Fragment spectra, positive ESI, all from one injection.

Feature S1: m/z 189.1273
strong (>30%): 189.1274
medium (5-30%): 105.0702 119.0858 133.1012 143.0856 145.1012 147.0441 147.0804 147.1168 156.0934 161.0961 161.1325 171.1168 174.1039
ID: Ion formula C13H17O+; adduct and structure open. (p = 1.00). It comes off at 7.4 min.
Assigned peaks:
- m/z 105.0702 C8H9+
- m/z 119.0858 C9H11+
- m/z 143.0856 C11H11+
- m/z 145.1012 C11H13+
- m/z 147.0804 C10H11O+
- m/z 147.1168 C11H15+
- m/z 156.0934 C12H12+•
- m/z 161.0961 C11H13O+
- m/z 161.1325 C12H17+
- m/z 171.1168 C13H15+
- m/z 174.1039 C12H14O+•
- m/z 189.1274 C13H17O+ precursor

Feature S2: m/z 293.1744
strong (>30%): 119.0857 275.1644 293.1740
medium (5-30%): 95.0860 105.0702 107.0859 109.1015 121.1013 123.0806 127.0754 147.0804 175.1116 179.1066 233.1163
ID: Ion formula C17H25O4+; adduct and structure open. (p = 0.99). It comes off at 7.3 min.
Assigned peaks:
- m/z 95.0860 C7H11+
- m/z 105.0702 C8H9+
- m/z 107.0859 C8H11+
- m/z 109.1015 C8H13+
- m/z 119.0857 C9H11+
- m/z 127.0754 C7H11O2+
- m/z 147.0804 C10H11O+
- m/z 175.1116 C12H15O+
- m/z 179.1066 C11H15O2+
- m/z 275.1644 C17H23O3+
- m/z 293.1740 C17H25O4+ precursor

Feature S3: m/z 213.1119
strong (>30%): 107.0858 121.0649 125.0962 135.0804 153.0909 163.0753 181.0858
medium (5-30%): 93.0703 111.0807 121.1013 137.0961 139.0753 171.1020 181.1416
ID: Ion formula C11H17O4+; adduct and structure open. (p = 1.00). It comes off at 7.1 min.
Assigned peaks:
- m/z 93.0703 C7H9+
- m/z 107.0858 C8H11+
- m/z 111.0807 C7H11O+
- m/z 121.0649 C8H9O+
- m/z 125.0962 C8H13O+
- m/z 135.0804 C9H11O+
- m/z 137.0961 C9H13O+
- m/z 139.0753 C8H11O2+
- m/z 153.0909 C9H13O2+
- m/z 163.0753 C10H11O2+
- m/z 171.1020 C9H15O3+
- m/z 181.0858 C10H13O3+

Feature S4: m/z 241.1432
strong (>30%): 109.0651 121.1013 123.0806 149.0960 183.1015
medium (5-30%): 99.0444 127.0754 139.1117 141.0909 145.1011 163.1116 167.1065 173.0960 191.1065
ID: Ion formula C13H21O4+; adduct and structure open. (p = 1.00). It comes off at 7.3 min.
Assigned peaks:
- m/z 99.0444 C5H7O2+
- m/z 109.0651 C7H9O+
- m/z 127.0754 C7H11O2+
- m/z 139.1117 C9H15O+
- m/z 141.0909 C8H13O2+
- m/z 145.1011 C11H13+
- m/z 149.0960 C10H13O+
- m/z 163.1116 C11H15O+
- m/z 167.1065 C10H15O2+
- m/z 173.0960 C12H13O+
- m/z 183.1015 C10H15O3+
- m/z 191.1065 C12H15O2+

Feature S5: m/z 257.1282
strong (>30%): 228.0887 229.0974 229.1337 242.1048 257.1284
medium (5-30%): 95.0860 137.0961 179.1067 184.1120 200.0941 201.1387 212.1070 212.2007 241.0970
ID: Ion formula C15H17N2O2+; adduct and structure open. (p = 1.00). It comes off at 7.2 min.
Assigned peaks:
- m/z 95.0860 C7H11+
- m/z 137.0961 C9H13O+
- m/z 179.1067 C11H15O2+
- m/z 184.1120 C13H14N+
- m/z 200.0941 C12H12N2O+•
- m/z 201.1387 C13H17N2+
- m/z 212.1070 C14H14NO+
- m/z 228.0887 C13H12N2O2+•
- m/z 229.0974 C13H13N2O2+
- m/z 229.1337 C14H17N2O+
- m/z 241.0970 C14H13N2O2+
- m/z 242.1048 C14H14N2O2+•
- m/z 257.1284 C15H17N2O2+ precursor

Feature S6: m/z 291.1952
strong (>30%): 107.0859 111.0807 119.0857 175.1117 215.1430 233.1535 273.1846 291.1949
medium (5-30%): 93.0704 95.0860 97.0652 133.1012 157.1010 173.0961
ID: Ion C18H27O3+, likely [M+H]+ of C18H26O3; structure open. (p = 0.79). It comes off at 7.2 min.
Assigned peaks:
- m/z 93.0704 C7H9+
- m/z 95.0860 C7H11+
- m/z 97.0652 C6H9O+
- m/z 107.0859 C8H11+
- m/z 111.0807 C7H11O+
- m/z 119.0857 C9H11+
- m/z 157.1010 C12H13+
- m/z 173.0961 C12H13O+
- m/z 175.1117 C12H15O+
- m/z 215.1430 C15H19O+
- m/z 233.1535 C15H21O2+
- m/z 273.1846 C18H25O2+
- m/z 291.1949 C18H27O3+ precursor

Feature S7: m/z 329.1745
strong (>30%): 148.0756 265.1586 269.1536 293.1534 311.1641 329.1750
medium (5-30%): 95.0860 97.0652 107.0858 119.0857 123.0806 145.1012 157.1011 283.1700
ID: Ion formula C20H25O4+; adduct and structure open. (p = 1.00). It comes off at 7.2 min.
Assigned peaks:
- m/z 95.0860 C7H11+
- m/z 97.0652 C6H9O+
- m/z 107.0858 C8H11+
- m/z 119.0857 C9H11+
- m/z 145.1012 C11H13+
- m/z 157.1011 C12H13+
- m/z 265.1586 C19H21O+
- m/z 269.1536 C18H21O2+
- m/z 283.1700 C19H23O2+
- m/z 293.1534 C20H21O2+
- m/z 311.1641 C20H23O3+
- m/z 329.1750 C20H25O4+ precursor

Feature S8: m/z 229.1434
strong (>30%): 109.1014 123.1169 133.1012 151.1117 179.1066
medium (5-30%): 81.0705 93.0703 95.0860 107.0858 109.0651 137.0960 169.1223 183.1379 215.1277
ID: Ion formula C12H21O4+; adduct and structure open. (p = 1.00). It comes off at 7.3 min.
Assigned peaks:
- m/z 81.0705 C6H9+
- m/z 93.0703 C7H9+
- m/z 95.0860 C7H11+
- m/z 107.0858 C8H11+
- m/z 109.0651 C7H9O+
- m/z 109.1014 C8H13+
- m/z 123.1169 C9H15+
- m/z 137.0960 C9H13O+
- m/z 151.1117 C10H15O+
- m/z 169.1223 C10H17O2+
- m/z 179.1066 C11H15O2+
- m/z 183.1379 C11H19O2+
- m/z 215.1277 C11H19O4+

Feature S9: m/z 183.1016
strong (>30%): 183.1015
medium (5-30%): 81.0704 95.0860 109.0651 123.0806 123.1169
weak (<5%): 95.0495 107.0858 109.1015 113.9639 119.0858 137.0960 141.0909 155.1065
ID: Ion formula C10H15O3+; adduct and structure open. (p = 0.99) Possibly an in-source product of S4. It comes off at 7.3 min.
Assigned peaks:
- m/z 81.0704 C6H9+
- m/z 95.0495 C6H7O+
- m/z 95.0860 C7H11+
- m/z 107.0858 C8H11+
- m/z 109.0651 C7H9O+
- m/z 109.1015 C8H13+
- m/z 119.0858 C9H11+
- m/z 137.0960 C9H13O+
- m/z 141.0909 C8H13O2+
- m/z 155.1065 C9H15O2+
- m/z 183.1015 C10H15O3+ precursor

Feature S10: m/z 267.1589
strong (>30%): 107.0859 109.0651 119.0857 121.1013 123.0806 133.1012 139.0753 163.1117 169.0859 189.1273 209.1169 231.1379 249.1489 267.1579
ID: Ion formula C15H23O4+; adduct and structure open. (p = 1.00). It comes off at 7.2 min.
Assigned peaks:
- m/z 107.0859 C8H11+
- m/z 109.0651 C7H9O+
- m/z 119.0857 C9H11+
- m/z 139.0753 C8H11O2+
- m/z 163.1117 C11H15O+
- m/z 169.0859 C9H13O3+
- m/z 189.1273 C13H17O+
- m/z 209.1169 C12H17O3+
- m/z 231.1379 C15H19O2+
- m/z 249.1489 C15H21O3+
- m/z 267.1579 C15H23O4+ precursor

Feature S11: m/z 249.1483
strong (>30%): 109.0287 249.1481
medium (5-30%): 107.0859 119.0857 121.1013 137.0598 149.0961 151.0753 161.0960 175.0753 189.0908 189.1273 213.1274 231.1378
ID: Ion formula C15H21O3+; adduct and structure open. (p = 1.00). It comes off at 7.2 min.
Assigned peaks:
- m/z 107.0859 C8H11+
- m/z 109.0287 C6H5O2+
- m/z 119.0857 C9H11+
- m/z 137.0598 C8H9O2+
- m/z 149.0961 C10H13O+
- m/z 151.0753 C9H11O2+
- m/z 161.0960 C11H13O+
- m/z 175.0753 C11H11O2+
- m/z 189.0908 C12H13O2+
- m/z 189.1273 C13H17O+
- m/z 213.1274 C15H17O+
- m/z 231.1378 C15H19O2+
- m/z 249.1481 C15H21O3+ precursor

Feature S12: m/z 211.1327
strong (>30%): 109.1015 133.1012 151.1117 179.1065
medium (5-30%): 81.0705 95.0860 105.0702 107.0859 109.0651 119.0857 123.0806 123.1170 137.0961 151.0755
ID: Ion formula C12H19O3+; adduct and structure open. (p = 1.00). It comes off at 7.4 min.
Assigned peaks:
- m/z 81.0705 C6H9+
- m/z 95.0860 C7H11+
- m/z 105.0702 C8H9+
- m/z 107.0859 C8H11+
- m/z 109.0651 C7H9O+
- m/z 109.1015 C8H13+
- m/z 119.0857 C9H11+
- m/z 123.1170 C9H15+
- m/z 137.0961 C9H13O+
- m/z 151.0755 C9H11O2+
- m/z 151.1117 C10H15O+
- m/z 179.1065 C11H15O2+

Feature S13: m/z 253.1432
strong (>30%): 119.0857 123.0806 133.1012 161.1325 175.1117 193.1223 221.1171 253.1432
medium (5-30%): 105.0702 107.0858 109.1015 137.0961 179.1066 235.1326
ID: Ion formula C14H21O4+; adduct and structure open. (p = 1.00). It comes off at 7.4 min.
Assigned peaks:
- m/z 105.0702 C8H9+
- m/z 107.0858 C8H11+
- m/z 109.1015 C8H13+
- m/z 119.0857 C9H11+
- m/z 137.0961 C9H13O+
- m/z 161.1325 C12H17+
- m/z 175.1117 C12H15O+
- m/z 179.1066 C11H15O2+
- m/z 193.1223 C12H17O2+
- m/z 221.1171 C13H17O3+
- m/z 235.1326 C14H19O3+
- m/z 253.1432 C14H21O4+ precursor

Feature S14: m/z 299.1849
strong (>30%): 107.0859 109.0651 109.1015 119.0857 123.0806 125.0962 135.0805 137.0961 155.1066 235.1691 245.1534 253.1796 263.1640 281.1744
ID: Ion formula C16H27O5+; adduct and structure open. (p = 0.99). It comes off at 7.1 min.
Assigned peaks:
- m/z 107.0859 C8H11+
- m/z 109.0651 C7H9O+
- m/z 109.1015 C8H13+
- m/z 119.0857 C9H11+
- m/z 125.0962 C8H13O+
- m/z 135.0805 C9H11O+
- m/z 137.0961 C9H13O+
- m/z 155.1066 C9H15O2+
- m/z 235.1691 C15H23O2+
- m/z 245.1534 C16H21O2+
- m/z 253.1796 C15H25O3+
- m/z 263.1640 C16H23O3+
- m/z 281.1744 C16H25O4+

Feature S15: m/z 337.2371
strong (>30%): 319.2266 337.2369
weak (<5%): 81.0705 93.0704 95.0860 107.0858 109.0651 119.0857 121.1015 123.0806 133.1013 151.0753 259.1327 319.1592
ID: Ion C20H33O4+, likely [M+H]+ of C20H32O4; structure open. (p = 0.84). It comes off at 7.4 min.
Possible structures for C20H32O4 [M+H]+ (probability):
- 0.32 Bicyclo Prostaglandin E1, CCCCC1C(=O)CCC2C(CCCCCCC(=O)O)C(=O)CC12
- 0.07 PGB1, CCCCCC(O)C=CC1=C(CCCCCCC(=O)O)C(=O)CC1
- 0.06 2-hydroxy-4-methoxy-3-methyl-6-undecylbenzoic acid, CCCCCCCCCCCc1cc(OC)c(C)c(O)c1C(=O)O
- 0.55 other
Assigned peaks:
- m/z 81.0705 C6H9+
- m/z 93.0704 C7H9+
- m/z 95.0860 C7H11+
- m/z 107.0858 C8H11+
- m/z 109.0651 C7H9O+
- m/z 119.0857 C9H11+
- m/z 151.0753 C9H11O2+
- m/z 319.2266 C20H31O3+
- m/z 337.2369 C20H33O4+ precursor

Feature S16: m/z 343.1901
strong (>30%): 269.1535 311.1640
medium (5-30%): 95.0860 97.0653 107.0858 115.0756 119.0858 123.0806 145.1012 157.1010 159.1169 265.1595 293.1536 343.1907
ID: Ion formula C21H27O4+; adduct and structure open. (p = 1.00). It comes off at 7.2 min.
Assigned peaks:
- m/z 95.0860 C7H11+
- m/z 97.0653 C6H9O+
- m/z 107.0858 C8H11+
- m/z 115.0756 C6H11O2+
- m/z 119.0858 C9H11+
- m/z 145.1012 C11H13+
- m/z 157.1010 C12H13+
- m/z 159.1169 C12H15+
- m/z 265.1595 C19H21O+
- m/z 269.1535 C18H21O2+
- m/z 293.1536 C20H21O2+
- m/z 311.1640 C20H23O3+
- m/z 343.1907 C21H27O4+ precursor

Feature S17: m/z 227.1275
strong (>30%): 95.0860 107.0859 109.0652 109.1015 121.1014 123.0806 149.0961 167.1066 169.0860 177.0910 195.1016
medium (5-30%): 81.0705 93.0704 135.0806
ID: Ion C12H19O4+, likely [M+H]+ of C12H18O4; structure open. (p = 0.95). It comes off at 7.1 min.
Assigned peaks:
- m/z 81.0705 C6H9+
- m/z 93.0704 C7H9+
- m/z 95.0860 C7H11+
- m/z 107.0859 C8H11+
- m/z 109.0652 C7H9O+
- m/z 109.1015 C8H13+
- m/z 135.0806 C9H11O+
- m/z 149.0961 C10H13O+
- m/z 167.1066 C10H15O2+
- m/z 169.0860 C9H13O3+
- m/z 177.0910 C11H13O2+
- m/z 195.1016 C11H15O3+

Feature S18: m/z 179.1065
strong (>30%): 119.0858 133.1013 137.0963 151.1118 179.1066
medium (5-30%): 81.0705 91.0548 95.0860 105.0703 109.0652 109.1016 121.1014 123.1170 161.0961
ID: Ion formula C11H15O2+; adduct and structure open. (p = 1.00). It comes off at 7.4 min.
Assigned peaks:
- m/z 81.0705 C6H9+
- m/z 91.0548 C7H7+
- m/z 95.0860 C7H11+
- m/z 105.0703 C8H9+
- m/z 109.0652 C7H9O+
- m/z 109.1016 C8H13+
- m/z 119.0858 C9H11+
- m/z 123.1170 C9H15+
- m/z 137.0963 C9H13O+
- m/z 151.1118 C10H15O+
- m/z 161.0961 C11H13O+
- m/z 179.1066 C11H15O2+ precursor

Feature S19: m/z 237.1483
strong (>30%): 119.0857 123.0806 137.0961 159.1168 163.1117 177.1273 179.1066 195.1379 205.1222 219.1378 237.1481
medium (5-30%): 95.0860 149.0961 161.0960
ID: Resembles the [M+H-H2O]+ spectrum of Walleminone (C=C1CC(O)C(O)C(C)C(=O)CC2C1CC2(C)C, m/z 235.1693); the precursor differs by +O -CH2. (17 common, 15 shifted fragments) That gives C14H21O3+. Treat the relationship as a lead only. It comes off at 7.2 min.
Assigned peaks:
- m/z 95.0860 C7H11+
- m/z 119.0857 C9H11+
- m/z 137.0961 C9H13O+
- m/z 149.0961 C10H13O+
- m/z 159.1168 C12H15+
- m/z 161.0960 C11H13O+
- m/z 163.1117 C11H15O+
- m/z 177.1273 C12H17O+
- m/z 179.1066 C11H15O2+
- m/z 219.1378 C14H19O2+
- m/z 237.1481 C14H21O3+ precursor

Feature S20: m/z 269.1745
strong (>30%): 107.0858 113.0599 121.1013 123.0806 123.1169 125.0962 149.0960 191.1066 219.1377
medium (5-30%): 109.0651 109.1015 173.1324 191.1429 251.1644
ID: Ion formula C15H25O4+; adduct and structure open. (p = 1.00). It comes off at 7.2 min.
Assigned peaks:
- m/z 107.0858 C8H11+
- m/z 109.0651 C7H9O+
- m/z 109.1015 C8H13+
- m/z 113.0599 C6H9O2+
- m/z 123.1169 C9H15+
- m/z 125.0962 C8H13O+
- m/z 149.0960 C10H13O+
- m/z 173.1324 C13H17+
- m/z 191.1066 C12H15O2+
- m/z 191.1429 C13H19O+
- m/z 219.1377 C14H19O2+
- m/z 251.1644 C15H23O3+

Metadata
Source given for the study: environmental samples
Acquired on: Q Exactive
Material: seawater dissolved organic matter
Method: positive mode
Extract: PPL solid-phase extraction
Project: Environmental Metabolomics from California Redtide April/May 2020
